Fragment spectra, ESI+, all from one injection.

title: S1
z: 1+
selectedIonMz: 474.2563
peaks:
  - [102.0566, 216, "C4H8NO2+"]
  - [132.1019, 332, "C6H14NO2+"]
  - [169.0975, 549, "C8H13N2O2+"]
  - [186.1242, 370, "C8H16N3O2+"]
  - [197.0920, 657, "C9H13N2O3+"]
  - [197.1276, 604]
  - [199.0713, 249, "C8H11N2O4+"]
  - [214.1188, 999, "C9H16N3O3+"]
  - [216.0988, 766, "C8H14N3O4+"]
  - [226.0795, 230]
  - [243.1332, 959]
  - [244.0932, 803, "C9H14N3O5+"]
  - [261.1446, 259, "C11H21N2O5+"]
  - [277.1179, 287]
  - [298.1380, 266]
  - [326.1346, 210, "C14H20N3O6+"]
  - [343.1609, 451, "C14H23N4O6+"]
  - [375.1866, 312, "C15H27N4O7+"]
Annotation: C20H36N5O8+; most likely C20H35N5O8 as [M+H]+. No structure assigned. (p = 0.98). RT = 130 s.
Chance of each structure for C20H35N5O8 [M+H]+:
- CC(C)CC(NC(=O)C(CCC(=O)O)NC(=O)C(CC(N)=O)NC(=O)C(N)C(C)C)C(=O)O (in silico) 0.11
- CCC(C)C(NC(=O)C(CCC(=O)O)NC(=O)C(CC(N)=O)NC(=O)C(N)C(C)C)C(=O)O (in silico) 0.04
- not listed 0.85

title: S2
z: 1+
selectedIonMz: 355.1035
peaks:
  - [117.0341, 31, "C8H5O+"]
  - [135.0442, 169, "C8H7O2+"]
  - [145.0289, 109, "C9H5O2+"]
  - [163.0393, 999, "C9H7O3+"]
  - [164.0423, 72]
Annotation: Chlorogenic Acid, C16H18O9, [M+H]+, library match (level 2). SMILES O=C(C=Cc1ccc(O)c(O)c1)OC1CC(O)(C(=O)O)CC(O)C1O The isomer Cryptochlorogenic acid (O=C(C=Cc1ccc(O)c(O)c1)OC1C(O)CC(O)(C(=O)O)CC1O) fits about as well. Compound class: Organooxygen compounds. RT = 131 s

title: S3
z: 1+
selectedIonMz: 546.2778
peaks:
  - [86.0975, 429, "C5H12N+"]
  - [115.0869, 166, "C5H11N2O+"]
  - [141.0665, 155, "C6H9N2O2+"]
  - [143.1188, 163, "C7H15N2O+"]
  - [148.0606, 266]
  - [159.0761, 348, "C6H11N2O3+"]
  - [185.1648, 270, "C10H21N2O+"]
  - [187.0717, 786, "C7H11N2O4+"]
  - [198.1240, 228, "C9H16N3O2+"]
  - [226.1187, 620, "C10H16N3O3+"]
  - [247.1286, 452, "C10H19N2O5+"]
  - [258.1089, 385, "C10H16N3O5+"]
  - [259.0928, 300, "C10H15N2O6+"]
  - [276.1191, 323, "C10H18N3O6+"]
  - [300.1554, 655, "C13H22N3O5+"]
  - [356.1456, 224, "C15H22N3O7+"]
  - [373.1717, 999, "C15H25N4O7+"]
  - [374.1752, 264]
Annotation: C23H40N5O10+; most likely C23H39N5O10 as [M+H]+. No structure assigned. (p = 0.93). RT = 133 s

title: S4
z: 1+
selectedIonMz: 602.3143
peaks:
  - [101.0713, 237, "C4H9N2O+"]
  - [132.1020, 442, "C6H14NO2+"]
  - [214.1179, 999]
  - [226.0794, 227]
  - [231.1430, 327]
  - [241.0818, 235]
  - [243.1103, 655]
  - [243.1317, 448, "C6H19N4O6+"]
  - [245.0782, 242]
  - [258.1086, 463]
  - [325.1494, 387]
  - [342.1775, 769]
  - [371.1913, 668]
  - [372.1532, 363, "C14H22N5O7+"]
  - [372.1834, 280, "C10H26N7O8+"]
  - [389.2015, 393]
  - [409.1719, 289]
  - [471.2211, 298]
Annotation: C25H44N7O10+; most likely C25H43N7O10 as [M+H]+. No structure assigned. Likely class: Carboxylic acids and derivatives. (p = 0.97). RT = 133 s.
Chance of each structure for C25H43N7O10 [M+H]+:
- CC(C)CC(NC(=O)C(CCC(=O)O)NC(=O)C(CCC(N)=O)NC(=O)C(CC(N)=O)NC(=O)C(N)C(C)C)C(=O)O (in silico) 0.13
- CCC(C)C(NC(=O)C(CCC(=O)O)NC(=O)C(CCC(N)=O)NC(=O)C(CC(N)=O)NC(=O)C(N)C(C)C)C(=O)O (in silico) 0.03
- not listed 0.84

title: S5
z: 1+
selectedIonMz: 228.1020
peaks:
  - [128.0634, 31]
  - [129.0701, 76, "C10H9+"]
  - [153.0721, 33]
  - [155.0855, 29]
  - [156.0798, 78, "C11H10N+"]
  - [166.0614, 35]
  - [167.0739, 168]
  - [172.0763, 39]
  - [183.0659, 41]
  - [184.0761, 999, "C12H10NO+"]
  - [185.0814, 104]
  - [198.0946, 55]
  - [209.0877, 41]
  - [210.0914, 197, "C14H12NO+"]
  - [228.1025, 616, "precursor"]
Annotation: Formula only (level 4): ion C14H14NO2+; adduct uncertain. RT = 142 s

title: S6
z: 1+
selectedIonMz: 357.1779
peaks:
  - [72.0827, 154]
  - [84.0449, 226, "C4H6NO+"]
  - [86.0976, 171, "C5H12N+"]
  - [102.0562, 200, "C4H8NO2+"]
  - [129.1044, 54]
  - [132.1018, 204, "C6H14NO2+"]
  - [138.0911, 270, "C8H12NO+"]
  - [155.1193, 108, "C8H15N2O+"]
  - [156.1019, 273, "C8H14NO2+"]
  - [163.0401, 118, "C9H7O3+"]
  - [166.0838, 62]
  - [181.0610, 222, "C8H9N2O3+"]
  - [183.1132, 999, "C9H15N2O2+"]
  - [184.1144, 53]
  - [201.1242, 954, "C9H17N2O3+"]
  - [202.1275, 50]
  - [212.0973, 44]
  - [294.1476, 75, "C14H20N3O4+"]
Annotation: The ion is C15H25N4O6+. (p = 0.92). RT = 157 s

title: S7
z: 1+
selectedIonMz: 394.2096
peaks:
  - [70.0663, 119, "C4H8N+"]
  - [84.0823, 161, "C5H10N+"]
  - [90.0546, 103, "C3H8NO2+"]
  - [95.0596, 90, "C5H7N2+"]
  - [110.0724, 288, "C5H8N3+"]
  - [115.0889, 162]
  - [116.0730, 115]
  - [120.0816, 468, "C8H10N+"]
  - [129.1031, 234, "C6H13N2O+"]
  - [140.0836, 93]
  - [166.0880, 120, "C9H12NO2+"]
  - [184.1092, 119, "C8H14N3O2+"]
  - [188.0945, 221, "C9H10N5+"]
  - [245.1149, 394, "C10H17N2O5+"]
  - [247.1396, 999, "C9H19N4O4+"]
  - [248.1432, 216]
  - [335.1617, 100, "C17H23N2O5+"]
  - [394.2097, 540, "precursor"]
Annotation: C18H28N5O5+; most likely C18H27N5O5 as [M+H]+. No structure assigned. (p = 0.97). RT = 163 s.
Chance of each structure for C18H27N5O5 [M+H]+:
- CC(O)C(=O)NC(CCCNC(=N)N)C(=O)NC(Cc1ccccc1)C(=O)O (in silico) 0.12
- not listed 0.88

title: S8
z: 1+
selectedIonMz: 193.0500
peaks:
  - [69.0357, 27]
  - [79.0546, 22]
  - [83.0134, 30]
  - [107.0488, 23]
  - [109.0295, 30]
  - [109.0635, 80, "C7H9O+"]
  - [117.0339, 50, "C8H5O+"]
  - [135.0427, 39]
  - [137.0598, 334, "C8H9O2+"]
  - [138.0618, 21]
  - [145.0316, 27]
  - [149.0580, 23]
  - [150.0914, 28]
  - [165.0555, 999, "C9H9O3+"]
  - [166.0583, 48]
  - [193.0499, 368, "precursor"]
Annotation: The ion is C10H9O4+. (p = 1.00). RT = 174 s.
Chance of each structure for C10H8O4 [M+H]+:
- CC1=C(O)c2occ(C)c2C(=O)C1=O (in silico) 0.10
- not listed 0.90

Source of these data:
Source given for the study: food metagenome
MS platform: maXis
Preparation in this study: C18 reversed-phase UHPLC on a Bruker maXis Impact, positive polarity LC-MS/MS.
Study design: A test dataset of diverse food samples (plant, meat, dairy, fish, processed foods) analysed by untargeted LC-MS/MS for a food ontology and metabolomics workshop. Each run is a different food item; no experimental intervention is designed.
Run details: setting: food; material: home made stuffed peppers (cumin, salt, pepper, creamcheese, chedar cheese, mozerella cheese, bacon, jalipino peppers); method: maXis Impact C18 RP-UHPLC positive mode
Data set: GFOP CMI workshop test data
